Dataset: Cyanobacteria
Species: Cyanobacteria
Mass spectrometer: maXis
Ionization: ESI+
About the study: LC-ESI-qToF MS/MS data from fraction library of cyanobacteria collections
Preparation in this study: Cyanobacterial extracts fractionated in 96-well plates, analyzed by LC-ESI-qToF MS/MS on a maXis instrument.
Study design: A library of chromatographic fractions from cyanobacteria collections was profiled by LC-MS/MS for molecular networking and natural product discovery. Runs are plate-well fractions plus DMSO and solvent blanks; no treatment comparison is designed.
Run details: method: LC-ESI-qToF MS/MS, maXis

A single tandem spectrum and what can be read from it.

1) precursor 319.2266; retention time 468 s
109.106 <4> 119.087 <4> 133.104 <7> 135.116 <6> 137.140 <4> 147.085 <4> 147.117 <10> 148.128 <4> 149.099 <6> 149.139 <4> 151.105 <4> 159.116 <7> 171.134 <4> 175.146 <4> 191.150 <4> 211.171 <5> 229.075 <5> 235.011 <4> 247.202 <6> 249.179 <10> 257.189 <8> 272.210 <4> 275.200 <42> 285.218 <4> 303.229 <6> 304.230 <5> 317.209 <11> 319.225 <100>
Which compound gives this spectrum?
The ion is C20H31O3+.
Peak assignments: 119.087 = C9H11+; 135.116 = C10H15+; 147.117 = C11H15+; 159.116 = C12H15+; 175.146 = C13H19+; 211.171 = C13H23O2+; 257.189 = C18H25O+ (loss of C2H6O2); 275.200 = C18H27O2+ (loss of C2H4O); 319.225 = C20H31O3+ precursor
